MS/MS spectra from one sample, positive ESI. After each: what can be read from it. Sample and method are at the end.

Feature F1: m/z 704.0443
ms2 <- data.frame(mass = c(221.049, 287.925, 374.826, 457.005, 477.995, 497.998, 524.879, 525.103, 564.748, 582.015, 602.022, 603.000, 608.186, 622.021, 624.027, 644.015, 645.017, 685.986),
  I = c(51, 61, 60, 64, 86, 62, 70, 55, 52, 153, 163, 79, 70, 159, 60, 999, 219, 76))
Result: Ion C19H22ClF3N3O20+; neutral C19H21ClF3N3O20, RDBE 9; structure open. Retention time: 767 s.
Peak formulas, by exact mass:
- 644.015 C18H18ClF3NO19+ loss of CH4N2O
- 525.103 C18H22FN2O15+ loss of CClF2NO5
- 524.879 C7HClF3N2O20+ loss of C12H21N
- 287.925 CH3ClNO14+

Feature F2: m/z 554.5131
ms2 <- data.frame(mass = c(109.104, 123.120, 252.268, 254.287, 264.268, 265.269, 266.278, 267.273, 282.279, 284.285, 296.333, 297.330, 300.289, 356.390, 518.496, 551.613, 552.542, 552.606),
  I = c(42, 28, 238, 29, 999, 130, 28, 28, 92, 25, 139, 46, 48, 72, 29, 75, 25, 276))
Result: C34H68NO4+; most likely C34H67NO4 as [M+H]+. No structure assigned. Confidence 0.95. Retention time: 570 s.
Peak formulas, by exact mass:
- 356.390 C23H50NO+ loss of C11H18O3
- 300.289 C18H38NO2+
- 296.333 C20H42N+
- 282.279 C18H36NO+
- 264.268 C18H34N+
- 252.268 C17H34N+

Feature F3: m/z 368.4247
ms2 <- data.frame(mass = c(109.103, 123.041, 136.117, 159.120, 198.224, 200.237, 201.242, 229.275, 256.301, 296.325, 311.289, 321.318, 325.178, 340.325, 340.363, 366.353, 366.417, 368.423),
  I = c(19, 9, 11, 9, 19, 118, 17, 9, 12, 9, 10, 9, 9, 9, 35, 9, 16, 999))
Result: The ion is C25H54N+. Likely class: Organonitrogen compounds. Confidence 0.97. Retention time: 466 s.
Peak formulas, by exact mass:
- 368.423 C25H54N+ precursor
- 256.301 C17H38N+ loss of C8H16
- 200.237 C13H30N+ loss of C12H24

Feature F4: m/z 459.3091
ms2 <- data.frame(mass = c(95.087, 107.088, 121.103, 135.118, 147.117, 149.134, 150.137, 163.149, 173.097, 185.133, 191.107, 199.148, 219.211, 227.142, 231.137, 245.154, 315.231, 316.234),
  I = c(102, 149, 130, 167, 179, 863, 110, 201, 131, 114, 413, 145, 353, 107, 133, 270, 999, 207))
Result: C28H43O5+; most likely C28H42O5 as [M+H]+. No structure assigned. Likely class: Prenol lipids. Confidence 0.91. Retention time: 437 s.
Peak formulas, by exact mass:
- 315.231 C21H31O2+ loss of C7H12O3
- 245.154 C16H21O2+
- 219.211 C16H27+
- 199.148 C15H19+
- 191.107 C12H15O2+
- 185.133 C14H17+
- 173.097 C12H13O+
- 163.149 C12H19+
- 147.117 C11H15+
- 135.118 C10H15+
- 121.103 C9H13+
Candidates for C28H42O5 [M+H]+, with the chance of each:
- Chaxine B, CC(C)C(C)C=CC(C)C1CCC2C(=CC(=O)OC3(C)CCC(O)CC3=O)C(=O)CCC21C (0.41)
- CC(C)C(C)C=CC(C)C1CCC2C(=CC(=O)OC3CCC(C)(O)C(=O)C3)C(=O)CCC21C (0.16)
- not listed (0.43)

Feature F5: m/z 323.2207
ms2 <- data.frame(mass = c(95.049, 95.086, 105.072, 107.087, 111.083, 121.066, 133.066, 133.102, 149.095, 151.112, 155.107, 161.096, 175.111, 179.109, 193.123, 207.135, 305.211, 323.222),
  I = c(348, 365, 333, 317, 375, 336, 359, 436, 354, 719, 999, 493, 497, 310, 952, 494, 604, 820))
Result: The ion is C19H31O4+. Confidence 1.00. Retention time: 333 s.
Peak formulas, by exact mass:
- 323.222 C19H31O4+ precursor
- 305.211 C19H29O3+ loss of H2O
- 193.123 C12H17O2+ loss of C7H14O2
- 161.096 C11H13O+ loss of C8H18O3
- 155.107 C9H15O2+ loss of C10H16O2
- 151.112 C10H15O+ loss of C9H16O3
- 133.102 C10H13+ loss of C9H18O4
- 133.066 C9H9O+ loss of C10H22O3
- 121.066 C8H9O+
- 95.086 C7H11+
- 95.049 C6H7O+

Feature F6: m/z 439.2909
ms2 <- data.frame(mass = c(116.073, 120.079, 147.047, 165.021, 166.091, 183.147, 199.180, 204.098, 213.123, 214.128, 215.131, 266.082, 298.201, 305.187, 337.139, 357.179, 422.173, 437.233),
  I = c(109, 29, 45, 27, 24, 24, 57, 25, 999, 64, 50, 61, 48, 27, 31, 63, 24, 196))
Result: C22H39N4O5+; most likely C22H38N4O5 as [M+H]+. No structure assigned. Likely class: Polypeptides. Confidence 0.94. Retention time: 172 s.
Peak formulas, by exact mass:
- 213.123 C10H17N2O3+
- 199.180 C11H23N2O+
Candidates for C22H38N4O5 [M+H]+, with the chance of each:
- CCC(C)C(N)C(=O)NC(CC(C)C)C(=O)N1CCCC1C(=O)N1CCCC1C(=O)O (0.15)
- CCC(C)C(NC(=O)C(N)CC(C)C)C(=O)N1CCCC1C(=O)N1CCCC1C(=O)O (in silico) (0.06)
- CC(C)CC(N)C(=O)NC(CC(C)C)C(=O)N1CCCC1C(=O)N1CCCC1C(=O)O (in silico) (0.05)
- CCC(C)C(N)C(=O)NC(C(=O)N1CCCC1C(=O)N1CCCC1C(=O)O)C(C)CC (in silico) (0.04)
- not listed (0.70)

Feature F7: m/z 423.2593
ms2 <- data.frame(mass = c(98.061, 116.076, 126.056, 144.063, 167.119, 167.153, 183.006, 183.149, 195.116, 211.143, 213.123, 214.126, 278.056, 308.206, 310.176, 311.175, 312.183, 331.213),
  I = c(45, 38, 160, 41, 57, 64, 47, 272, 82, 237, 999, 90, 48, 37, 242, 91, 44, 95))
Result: C21H35N4O5+; most likely C21H34N4O5 as [M+H]+. No structure assigned. Likely class: Polypeptides. Confidence 0.97. Retention time: 133 s.
Peak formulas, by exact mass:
- 331.213 C18H27N4O2+ loss of C3H8O3
- 312.183 C16H26NO5+ loss of C5H9N3
- 311.175 C19H23N2O2+ loss of C2H12N2O3
- 310.176 C15H24N3O4+ loss of C6H11NO
- 213.123 C10H17N2O3+
- 183.149 C10H19N2O+
- 167.119 C9H15N2O+
- 126.056 C6H8NO2+
- 98.061 C5H8NO+
Candidates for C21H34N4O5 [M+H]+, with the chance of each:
- CC(C)CC(N)C(=O)N1CCCC1C(=O)N1CCCC1C(=O)N1CCCC1C(=O)O (in silico) (0.10)
- CCC(C)C(N)C(=O)N1CCCC1C(=O)N1CCCC1C(=O)N1CCCC1C(=O)O (in silico) (0.09)
- not listed (0.81)

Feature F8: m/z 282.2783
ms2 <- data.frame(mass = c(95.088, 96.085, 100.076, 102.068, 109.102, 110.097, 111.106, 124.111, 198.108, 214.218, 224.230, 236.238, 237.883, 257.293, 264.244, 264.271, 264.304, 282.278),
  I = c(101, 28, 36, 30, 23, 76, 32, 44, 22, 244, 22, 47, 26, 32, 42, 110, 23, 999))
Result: The ion is C18H36NO+. Confidence 0.96. Retention time: 483 s.
Peak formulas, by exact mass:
- 282.278 C18H36NO+ precursor
- 264.271 C18H34N+ loss of H2O
- 236.238 C16H30N+ loss of C2H6O
- 214.218 C13H28NO+ loss of C5H8
- 110.097 C7H12N+ loss of C11H24O
- 109.102 C8H13+ loss of C10H23NO
- 100.076 C5H10NO+ loss of C13H26

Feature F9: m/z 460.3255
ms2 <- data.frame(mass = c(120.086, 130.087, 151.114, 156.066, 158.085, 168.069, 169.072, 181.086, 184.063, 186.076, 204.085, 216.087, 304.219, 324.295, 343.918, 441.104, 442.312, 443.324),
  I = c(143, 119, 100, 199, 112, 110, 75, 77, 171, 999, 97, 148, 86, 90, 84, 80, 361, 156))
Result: The ion is C24H46NO7+. Confidence 0.90. Retention time: 352 s.
Peak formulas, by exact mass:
- 216.087 C9H14NO5+
- 186.076 C8H12NO4+
- 181.086 C10H13O3+
- 169.072 C5H13O6+
- 156.066 C7H10NO3+
- 130.087 C6H12NO2+

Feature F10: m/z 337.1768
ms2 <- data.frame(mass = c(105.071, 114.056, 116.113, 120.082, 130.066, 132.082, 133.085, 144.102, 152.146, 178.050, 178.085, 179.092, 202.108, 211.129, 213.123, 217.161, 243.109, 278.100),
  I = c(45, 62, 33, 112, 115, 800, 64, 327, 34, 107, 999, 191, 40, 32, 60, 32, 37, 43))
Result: C17H25N2O5+; most likely C17H24N2O5 as [M+H]+. No structure assigned. Likely class: Carboxylic acids and derivatives. Confidence 0.96. Retention time: 169 s.
Peak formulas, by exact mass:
- 213.123 C10H17N2O3+ loss of C7H8O2
- 179.092 C7H15O5+ loss of C10H10N2
- 178.050 C9H8NO3+ loss of C8H17NO2
- 144.102 C7H14NO2+ loss of C10H11NO3
- 132.082 C9H10N+
- 130.066 C9H8N+
- 120.082 C8H10N+
- 114.056 C5H8NO2+
Candidates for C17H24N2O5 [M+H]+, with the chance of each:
- CC(C)CC(NC(=O)C(Cc1ccccc1)NCC(=O)O)C(=O)O (0.49)
- CC(C)CC(NC(=O)CNC(Cc1ccccc1)C(=O)O)C(=O)O (in silico) (0.05)
- not listed (0.46)

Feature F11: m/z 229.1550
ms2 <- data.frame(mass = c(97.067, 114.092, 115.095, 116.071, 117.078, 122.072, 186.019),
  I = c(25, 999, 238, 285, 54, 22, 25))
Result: C11H21N2O3+; most likely C11H20N2O3 as [M+H]+. No structure assigned. Confidence 0.97. Retention time: 62 s.
Peak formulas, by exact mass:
- 116.071 C5H10NO2+ loss of C6H11NO
- 114.092 C6H12NO+ loss of C5H9NO2

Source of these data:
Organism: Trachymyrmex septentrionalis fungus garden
MS platform: maXis
Material: fungus garden
Extract: dichloromethane:methanol 2:1
Method: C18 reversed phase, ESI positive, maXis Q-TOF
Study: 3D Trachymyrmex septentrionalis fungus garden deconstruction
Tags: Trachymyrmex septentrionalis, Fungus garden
